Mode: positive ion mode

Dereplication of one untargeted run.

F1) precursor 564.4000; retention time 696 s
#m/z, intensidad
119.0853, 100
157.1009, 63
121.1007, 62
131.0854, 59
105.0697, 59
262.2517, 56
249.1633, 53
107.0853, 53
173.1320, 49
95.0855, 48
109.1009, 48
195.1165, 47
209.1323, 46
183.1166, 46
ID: Level 3: related to LPC 21:0, with -H2 (-2.0157 Da). Likely C29H58NO7P, observed as [M+H]+. The scaffold is a hypothesis.
Peaks: m/z 105.0697 C8H9+ | m/z 107.0853 C8H11+ | m/z 119.0853 C9H11+ | m/z 131.0854 C10H11+ | m/z 157.1009 C12H13+ | m/z 173.1320 C13H17+ | m/z 183.1166 C14H15+ | m/z 195.1165 C15H15+ | m/z 209.1323 C16H17+ | m/z 249.1633 C19H21+

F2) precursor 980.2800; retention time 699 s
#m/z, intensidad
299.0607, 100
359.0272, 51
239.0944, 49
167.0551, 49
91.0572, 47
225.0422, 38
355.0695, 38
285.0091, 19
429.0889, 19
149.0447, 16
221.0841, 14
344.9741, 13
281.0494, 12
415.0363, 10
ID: No confident match or formula.

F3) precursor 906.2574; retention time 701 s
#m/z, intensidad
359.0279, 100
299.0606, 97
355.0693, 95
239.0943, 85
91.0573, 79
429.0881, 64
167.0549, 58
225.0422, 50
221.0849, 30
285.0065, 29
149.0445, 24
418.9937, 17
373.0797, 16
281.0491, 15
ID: Not annotated.

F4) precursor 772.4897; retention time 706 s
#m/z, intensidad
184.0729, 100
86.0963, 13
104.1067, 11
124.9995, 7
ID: Level 3: PC 36:9 | C44H70NO8P | [M+H]+.
Peaks: m/z 86.0963 C5H12N+ | m/z 104.1067 C5H14NO+ | m/z 124.9995 C2H6O4P+ | m/z 184.0729 C5H15NO4P+

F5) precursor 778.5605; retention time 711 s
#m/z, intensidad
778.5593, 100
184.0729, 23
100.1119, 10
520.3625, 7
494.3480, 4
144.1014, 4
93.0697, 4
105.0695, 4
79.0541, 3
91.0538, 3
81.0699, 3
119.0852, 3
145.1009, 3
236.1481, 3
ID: Fragments are those of a DGTS or DGTA betaine lipid. Mass fits DGTS 38:9, C48H75NO7, as [M+H]+.
Peaks: m/z 79.0541 C6H7+ | m/z 81.0699 C6H9+ | m/z 91.0538 C7H7+ | m/z 93.0697 C7H9+ | m/z 100.1119 C6H14N+ | m/z 105.0695 C8H9+ | m/z 119.0852 C9H11+ | m/z 144.1014 C7H14NO2+ | m/z 236.1481 C10H22NO5+ | m/z 494.3480 C28H48NO6+ | m/z 520.3625 C30H50NO6+ | m/z 778.5593 precursor

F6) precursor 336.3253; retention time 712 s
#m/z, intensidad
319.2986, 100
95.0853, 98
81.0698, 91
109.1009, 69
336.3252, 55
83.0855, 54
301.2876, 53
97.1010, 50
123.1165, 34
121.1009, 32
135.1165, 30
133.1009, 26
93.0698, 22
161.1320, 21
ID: The ion is C22H42NO+.
Peaks: m/z 81.0698 C6H9+ | m/z 83.0855 C6H11+ | m/z 93.0698 C7H9+ | m/z 95.0853 C7H11+ | m/z 97.1010 C7H13+ | m/z 109.1009 C8H13+ | m/z 123.1165 C9H15+ | m/z 135.1165 C10H15+ | m/z 161.1320 C12H17+ (loss of C10H25NO) | m/z 301.2876 C22H37+ (loss of H2O + NH3) | m/z 319.2986 C22H39O+ (loss of NH3) | m/z 336.3252 precursor

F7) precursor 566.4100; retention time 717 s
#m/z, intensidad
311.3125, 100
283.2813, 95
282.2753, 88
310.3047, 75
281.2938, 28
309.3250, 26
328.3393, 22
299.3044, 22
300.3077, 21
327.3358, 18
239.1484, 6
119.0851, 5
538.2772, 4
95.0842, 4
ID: Unassigned.

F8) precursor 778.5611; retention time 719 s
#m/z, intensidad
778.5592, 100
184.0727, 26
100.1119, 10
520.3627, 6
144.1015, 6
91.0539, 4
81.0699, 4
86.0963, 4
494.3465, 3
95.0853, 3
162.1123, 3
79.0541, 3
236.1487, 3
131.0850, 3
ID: Level 3: DGTS 38:9 | C48H75NO7 | [M+H]+. Only the total of carbons and double bonds is known.
Peaks: m/z 79.0541 C6H7+ | m/z 81.0699 C6H9+ | m/z 91.0539 C7H7+ | m/z 95.0853 C7H11+ | m/z 100.1119 C6H14N+ | m/z 131.0850 C10H11+ | m/z 144.1015 C7H14NO2+ | m/z 162.1123 C7H16NO3+ | m/z 236.1487 C10H22NO5+ | m/z 494.3465 C28H48NO6+ | m/z 520.3627 C30H50NO6+ | m/z 778.5592 precursor

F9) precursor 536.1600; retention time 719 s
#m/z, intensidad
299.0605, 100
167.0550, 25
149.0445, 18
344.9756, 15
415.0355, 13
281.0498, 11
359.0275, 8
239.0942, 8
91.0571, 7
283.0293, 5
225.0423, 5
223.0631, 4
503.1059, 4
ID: Unassigned.

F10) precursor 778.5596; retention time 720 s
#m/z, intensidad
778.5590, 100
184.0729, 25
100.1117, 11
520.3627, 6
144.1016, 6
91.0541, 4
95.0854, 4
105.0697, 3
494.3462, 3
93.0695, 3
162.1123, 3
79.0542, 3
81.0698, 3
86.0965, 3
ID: Level 3: DGTS 38:9 | C48H75NO7 | [M+H]+.
Peaks: m/z 79.0542 C6H7+ | m/z 81.0698 C6H9+ | m/z 91.0541 C7H7+ | m/z 93.0695 C7H9+ | m/z 95.0854 C7H11+ | m/z 100.1117 C6H14N+ | m/z 105.0697 C8H9+ | m/z 144.1016 C7H14NO2+ | m/z 162.1123 C7H16NO3+ | m/z 494.3462 C28H48NO6+ | m/z 520.3627 C30H50NO6+ | m/z 778.5590 precursor

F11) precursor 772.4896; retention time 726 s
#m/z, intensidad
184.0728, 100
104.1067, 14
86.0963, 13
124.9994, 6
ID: PC 36:9, C44H70NO8P, [M+H]+; phosphatidylcholine by its class-specific fragments.
Peaks: m/z 86.0963 C5H12N+ | m/z 104.1067 C5H14NO+ | m/z 124.9994 C2H6O4P+ | m/z 184.0728 C5H15NO4P+

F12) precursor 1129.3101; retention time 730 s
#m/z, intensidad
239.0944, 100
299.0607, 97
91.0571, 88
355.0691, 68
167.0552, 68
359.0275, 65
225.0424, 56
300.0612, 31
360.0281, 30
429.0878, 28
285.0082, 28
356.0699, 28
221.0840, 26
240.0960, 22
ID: Not annotated.

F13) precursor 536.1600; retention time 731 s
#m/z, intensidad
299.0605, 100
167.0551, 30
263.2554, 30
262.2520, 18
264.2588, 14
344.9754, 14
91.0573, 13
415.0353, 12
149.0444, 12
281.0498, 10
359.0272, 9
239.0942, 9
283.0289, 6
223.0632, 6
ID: No confident match or formula.

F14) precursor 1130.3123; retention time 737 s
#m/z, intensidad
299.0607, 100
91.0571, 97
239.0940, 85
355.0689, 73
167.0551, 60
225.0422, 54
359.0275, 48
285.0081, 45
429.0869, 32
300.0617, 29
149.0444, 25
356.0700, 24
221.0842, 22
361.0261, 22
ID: Unassigned.

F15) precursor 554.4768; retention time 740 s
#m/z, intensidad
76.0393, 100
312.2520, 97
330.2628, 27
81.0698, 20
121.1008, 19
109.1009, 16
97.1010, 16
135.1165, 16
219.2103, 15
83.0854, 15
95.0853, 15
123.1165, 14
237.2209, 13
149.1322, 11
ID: The ion is C33H64NO5+. Likely class: Carboxylic acids and derivatives.
Peaks: m/z 76.0393 C2H6NO2+ | m/z 81.0698 C6H9+ | m/z 83.0854 C6H11+ | m/z 95.0853 C7H11+ | m/z 97.1010 C7H13+ | m/z 109.1009 C8H13+ | m/z 123.1165 C9H15+ | m/z 135.1165 C10H15+ | m/z 149.1322 C11H17+ | m/z 219.2103 C16H27+ | m/z 237.2209 C16H29O+ | m/z 312.2520 C18H34NO3+ | m/z 330.2628 C18H36NO4+

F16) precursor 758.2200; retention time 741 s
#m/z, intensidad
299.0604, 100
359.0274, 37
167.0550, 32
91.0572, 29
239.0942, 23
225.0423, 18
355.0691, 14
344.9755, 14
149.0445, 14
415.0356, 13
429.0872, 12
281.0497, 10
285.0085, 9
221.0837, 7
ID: Not annotated.

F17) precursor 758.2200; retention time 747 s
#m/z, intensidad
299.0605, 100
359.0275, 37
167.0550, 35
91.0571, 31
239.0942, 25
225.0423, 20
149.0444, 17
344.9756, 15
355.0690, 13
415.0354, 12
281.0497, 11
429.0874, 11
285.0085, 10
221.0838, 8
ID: Unknown.

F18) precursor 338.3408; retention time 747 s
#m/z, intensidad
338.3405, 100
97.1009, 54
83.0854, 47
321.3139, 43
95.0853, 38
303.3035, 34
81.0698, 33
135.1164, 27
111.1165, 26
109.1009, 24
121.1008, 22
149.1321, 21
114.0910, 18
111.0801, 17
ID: The ion is C22H44NO+. Likely class: Fatty Acyls. May be an in-source fragment.
Peaks: m/z 81.0698 C6H9+ | m/z 83.0854 C6H11+ | m/z 95.0853 C7H11+ | m/z 97.1009 C7H13+ | m/z 109.1009 C8H13+ | m/z 111.0801 C7H11O+ | m/z 111.1165 C8H15+ | m/z 114.0910 C6H12NO+ | m/z 135.1164 C10H15+ | m/z 149.1321 C11H17+ (loss of C11H27NO) | m/z 303.3035 C22H39+ (loss of H2O + NH3) | m/z 321.3139 C22H41O+ (loss of NH3) | m/z 338.3405 precursor

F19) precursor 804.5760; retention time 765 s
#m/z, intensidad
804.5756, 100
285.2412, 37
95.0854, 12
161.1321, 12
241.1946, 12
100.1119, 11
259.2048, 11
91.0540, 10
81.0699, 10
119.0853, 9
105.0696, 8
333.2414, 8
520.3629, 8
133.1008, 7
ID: Lipid: DGTS 40:10 (C50H77NO7, [M+H]+). Only the total of carbons and double bonds is known.
Peaks: m/z 81.0699 C6H9+ | m/z 91.0540 C7H7+ | m/z 95.0854 C7H11+ | m/z 100.1119 C6H14N+ | m/z 105.0696 C8H9+ | m/z 119.0853 C9H11+ | m/z 161.1321 C12H17+ | m/z 241.1946 C18H25+ | m/z 259.2048 C18H27O+ | m/z 285.2412 C17H33O3+ | m/z 333.2414 C21H33O3+ | m/z 520.3629 C30H50NO6+ | m/z 804.5756 precursor

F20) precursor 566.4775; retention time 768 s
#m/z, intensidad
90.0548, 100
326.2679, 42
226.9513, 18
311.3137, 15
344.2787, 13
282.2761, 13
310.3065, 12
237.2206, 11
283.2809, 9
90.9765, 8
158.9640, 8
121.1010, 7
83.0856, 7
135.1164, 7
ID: Ion C34H64NO5+, likely [M+H]+ of C34H63NO5; structure open. Likely class: Carboxylic acids and derivatives.
Peaks: m/z 83.0856 C6H11+ | m/z 90.0548 C3H8NO2+ | m/z 135.1164 C10H15+ | m/z 237.2206 C16H29O+ | m/z 326.2679 C19H36NO3+ | m/z 344.2787 C19H38NO4+
Chance of each structure for C34H63NO5 [M+H]+: COC(=O)CNC(=O)CC(CCCCCCCCCCC(C)C)OC(=O)CCC=CCCCCCCCC(C)C (in silico): 0.14 | none of these: 0.86

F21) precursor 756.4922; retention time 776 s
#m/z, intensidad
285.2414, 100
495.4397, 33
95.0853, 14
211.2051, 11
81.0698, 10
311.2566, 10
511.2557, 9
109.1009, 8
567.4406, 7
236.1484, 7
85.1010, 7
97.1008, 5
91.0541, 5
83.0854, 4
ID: Fragments are those of a sulfoquinovosyldiacylglycerol. Mass fits SQDG 14:0_14:0, C37H70O12S, as [M+NH4]+.
Peaks: m/z 81.0698 C6H9+ | m/z 83.0854 C6H11+ | m/z 85.1010 C6H13+ | m/z 91.0541 C7H7+ | m/z 95.0853 C7H11+ | m/z 97.1008 C7H13+ | m/z 109.1009 C8H13+ | m/z 211.2051 C14H27O+ | m/z 236.1484 C10H22NO5+ | m/z 285.2414 C17H33O3+ | m/z 311.2566 C19H35O3+ | m/z 495.4397 C31H59O4+ | m/z 511.2557 C23H43O10S+

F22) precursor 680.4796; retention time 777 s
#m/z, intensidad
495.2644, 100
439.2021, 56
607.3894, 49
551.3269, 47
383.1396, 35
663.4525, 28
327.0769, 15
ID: Tris(2,4-di-tert-butylphenyl)phosphate, CC(C)(C)c1ccc(OP(=O)(Oc2ccc(C(C)(C)C)cc2C(C)(C)C)Oc2ccc(C(C)(C)C)cc2C(C)(C)C)c(C(C)(C)C)c1 or a close isomer (C42H63O4P, [M+NH4]+). Likely class: Organic phosphoric acids and derivatives.
Peaks: m/z 327.0769 C18H16O4P+ | m/z 383.1396 C22H24O4P+ | m/z 439.2021 C26H32O4P+ | m/z 495.2644 C30H40O4P+ (loss of C12H27N) | m/z 551.3269 C34H48O4P+ (loss of C8H19N) | m/z 607.3894 C38H56O4P+ (loss of C4H11N) | m/z 663.4525 C42H64O4P+ (loss of NH3)
Chance of each structure for C42H63O4P [M+NH4]+: Tris(2,4-di-tert-butylphenyl)phosphate, CC(C)(C)c1ccc(OP(=O)(Oc2ccc(C(C)(C)C)cc2C(C)(C)C)Oc2ccc(C(C)(C)C)cc2C(C)(C)C)c(C(C)(C)C)c1: 0.42 | none of these: 0.58

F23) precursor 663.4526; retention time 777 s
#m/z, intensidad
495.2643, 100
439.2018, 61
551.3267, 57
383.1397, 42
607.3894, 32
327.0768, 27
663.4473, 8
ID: [M+H]+, C42H63O4P, CC(C)(C)c1ccc(OP(=O)(Oc2ccc(C(C)(C)C)cc2C(C)(C)C)Oc2ccc(C(C)(C)C)cc2C(C)(C)C)c(C(C)(C)C)c1, Tris(2,4-di-tert-butylphenyl)phosphate [level 2]. Class: Organic phosphoric acids and derivatives. May be an in-source fragment of F22.
Peaks: m/z 383.1397 C22H24O4P+ | m/z 439.2018 C26H32O4P+ | m/z 495.2643 C30H40O4P+ (loss of C12H24) | m/z 551.3267 C34H48O4P+ (loss of C8H16) | m/z 607.3894 C38H56O4P+ (loss of C4H8) | m/z 663.4473 precursor

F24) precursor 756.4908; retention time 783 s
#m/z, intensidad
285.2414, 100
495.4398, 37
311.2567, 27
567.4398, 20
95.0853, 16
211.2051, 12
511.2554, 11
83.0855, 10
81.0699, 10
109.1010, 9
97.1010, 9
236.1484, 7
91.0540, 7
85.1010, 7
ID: Level 3: SQDG 14:0_14:0 | C37H70O12S | [M+NH4]+. Branching and the place of the chain on the backbone are not determined.
Peaks: m/z 81.0699 C6H9+ | m/z 83.0855 C6H11+ | m/z 85.1010 C6H13+ | m/z 91.0540 C7H7+ | m/z 95.0853 C7H11+ | m/z 97.1010 C7H13+ | m/z 109.1010 C8H13+ | m/z 211.2051 C14H27O+ | m/z 236.1484 C10H22NO5+ | m/z 285.2414 C17H33O3+ | m/z 311.2567 C19H35O3+ | m/z 495.4398 C31H59O4+ | m/z 511.2554 C23H43O10S+

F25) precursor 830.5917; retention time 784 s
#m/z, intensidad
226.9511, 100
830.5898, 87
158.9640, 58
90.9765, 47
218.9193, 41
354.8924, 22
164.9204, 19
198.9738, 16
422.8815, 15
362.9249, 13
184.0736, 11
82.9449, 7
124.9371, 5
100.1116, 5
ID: Unassigned.

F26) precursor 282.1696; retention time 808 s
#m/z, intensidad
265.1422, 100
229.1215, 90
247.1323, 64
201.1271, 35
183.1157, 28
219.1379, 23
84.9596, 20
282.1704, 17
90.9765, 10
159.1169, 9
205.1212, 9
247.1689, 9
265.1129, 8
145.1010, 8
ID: Ion C15H24NO4+, likely [M+NH4]+ of C15H20O4; structure open. Likely class: Prenol lipids.
Peaks: m/z 183.1157 C14H15+ (loss of CH9NO4) | m/z 201.1271 C14H17O+ (loss of CH7NO3) | m/z 205.1212 C13H17O2+ (loss of C2H7NO2) | m/z 219.1379 C14H19O2+ (loss of CH5NO2) | m/z 229.1215 C15H17O2+ (loss of 2 H2O + NH3) | m/z 247.1323 C15H19O3+ (loss of H2O + NH3) | m/z 265.1422 C15H21O4+ (loss of NH3) | m/z 282.1704 precursor

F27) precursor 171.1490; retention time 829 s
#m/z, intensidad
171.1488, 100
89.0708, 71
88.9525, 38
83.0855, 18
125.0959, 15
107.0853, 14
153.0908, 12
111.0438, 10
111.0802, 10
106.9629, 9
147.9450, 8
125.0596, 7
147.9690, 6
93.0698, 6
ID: Ion C9H19N2O+, likely [M+H]+ of C9H18N2O; structure open.
Peaks: m/z 83.0855 C6H11+ (loss of C3H8N2O) | m/z 89.0708 C3H9N2O+ (loss of C6H10) | m/z 93.0698 C7H9+ (loss of C2H10N2O) | m/z 107.0853 C8H11+ (loss of CH8N2O) | m/z 111.0802 C7H11O+ (loss of C2H8N2) | m/z 125.0959 C8H13O+ (loss of CH6N2) | m/z 171.1488 precursor

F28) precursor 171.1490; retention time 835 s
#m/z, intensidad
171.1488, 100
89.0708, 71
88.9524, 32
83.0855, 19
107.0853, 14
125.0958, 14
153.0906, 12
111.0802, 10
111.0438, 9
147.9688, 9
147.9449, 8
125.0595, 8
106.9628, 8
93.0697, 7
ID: Ion C9H19N2O+, likely [M+H]+ of C9H18N2O; structure open.
Peaks: m/z 83.0855 C6H11+ (loss of C3H8N2O) | m/z 89.0708 C3H9N2O+ (loss of C6H10) | m/z 93.0697 C7H9+ (loss of C2H10N2O) | m/z 107.0853 C8H11+ (loss of CH8N2O) | m/z 111.0802 C7H11O+ (loss of C2H8N2) | m/z 125.0958 C8H13O+ (loss of CH6N2) | m/z 171.1488 precursor

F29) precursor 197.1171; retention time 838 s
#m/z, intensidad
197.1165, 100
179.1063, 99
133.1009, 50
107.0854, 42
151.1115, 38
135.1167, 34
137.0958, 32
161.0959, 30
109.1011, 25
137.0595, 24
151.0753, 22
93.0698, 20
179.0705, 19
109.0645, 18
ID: Ion C11H17O3+, likely [M+H]+ of C11H16O3; structure open.
Peaks: m/z 93.0698 C7H9+ (loss of C4H8O3) | m/z 107.0854 C8H11+ (loss of C3H6O3) | m/z 109.0645 C7H9O+ (loss of C4H8O2) | m/z 109.1011 C8H13+ (loss of C3H4O3) | m/z 135.1167 C10H15+ (loss of CH2O3) | m/z 137.0595 C8H9O2+ (loss of C3H8O) | m/z 137.0958 C9H13O+ (loss of C2H4O2) | m/z 151.0753 C9H11O2+ (loss of C2H6O) | m/z 151.1115 C10H15O+ (loss of CH2O2) | m/z 161.0959 C11H13O+ (loss of 2 H2O) | m/z 179.1063 C11H15O2+ (loss of H2O) | m/z 197.1165 precursor

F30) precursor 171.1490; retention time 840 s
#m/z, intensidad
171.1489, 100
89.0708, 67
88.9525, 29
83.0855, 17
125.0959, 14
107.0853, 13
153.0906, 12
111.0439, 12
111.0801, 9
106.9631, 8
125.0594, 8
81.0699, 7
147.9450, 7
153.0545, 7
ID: Ion C9H19N2O+, likely [M+H]+ of C9H18N2O; structure open.
Peaks: m/z 81.0699 C6H9+ (loss of C3H10N2O) | m/z 83.0855 C6H11+ (loss of C3H8N2O) | m/z 89.0708 C3H9N2O+ (loss of C6H10) | m/z 107.0853 C8H11+ (loss of CH8N2O) | m/z 111.0801 C7H11O+ (loss of C2H8N2) | m/z 125.0959 C8H13O+ (loss of CH6N2) | m/z 171.1489 precursor

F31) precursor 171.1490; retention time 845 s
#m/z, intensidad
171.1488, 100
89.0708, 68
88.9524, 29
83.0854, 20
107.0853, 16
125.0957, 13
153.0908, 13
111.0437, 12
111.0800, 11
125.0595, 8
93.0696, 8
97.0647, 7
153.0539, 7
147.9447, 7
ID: Ion C9H19N2O+, likely [M+H]+ of C9H18N2O; structure open.
Peaks: m/z 83.0854 C6H11+ (loss of C3H8N2O) | m/z 89.0708 C3H9N2O+ (loss of C6H10) | m/z 93.0696 C7H9+ (loss of C2H10N2O) | m/z 97.0647 C6H9O+ (loss of C3H10N2) | m/z 107.0853 C8H11+ (loss of CH8N2O) | m/z 111.0800 C7H11O+ (loss of C2H8N2) | m/z 125.0957 C8H13O+ (loss of CH6N2) | m/z 171.1488 precursor

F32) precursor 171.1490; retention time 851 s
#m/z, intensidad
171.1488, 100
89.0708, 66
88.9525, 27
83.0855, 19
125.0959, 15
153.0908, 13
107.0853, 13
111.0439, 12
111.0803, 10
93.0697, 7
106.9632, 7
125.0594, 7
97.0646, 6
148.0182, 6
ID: Ion C9H19N2O+, likely [M+H]+ of C9H18N2O; structure open.
Peaks: m/z 83.0855 C6H11+ (loss of C3H8N2O) | m/z 89.0708 C3H9N2O+ (loss of C6H10) | m/z 93.0697 C7H9+ (loss of C2H10N2O) | m/z 97.0646 C6H9O+ (loss of C3H10N2) | m/z 107.0853 C8H11+ (loss of CH8N2O) | m/z 111.0803 C7H11O+ (loss of C2H8N2) | m/z 125.0959 C8H13O+ (loss of CH6N2) | m/z 171.1488 precursor

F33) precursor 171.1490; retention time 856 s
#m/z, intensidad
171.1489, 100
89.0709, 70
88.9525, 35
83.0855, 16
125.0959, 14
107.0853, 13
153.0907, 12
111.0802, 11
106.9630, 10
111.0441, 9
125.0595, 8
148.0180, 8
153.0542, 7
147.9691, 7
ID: Ion C9H19N2O+, likely [M+H]+ of C9H18N2O; structure open.
Peaks: m/z 83.0855 C6H11+ (loss of C3H8N2O) | m/z 89.0709 C3H9N2O+ (loss of C6H10) | m/z 107.0853 C8H11+ (loss of CH8N2O) | m/z 111.0802 C7H11O+ (loss of C2H8N2) | m/z 125.0959 C8H13O+ (loss of CH6N2) | m/z 171.1489 precursor
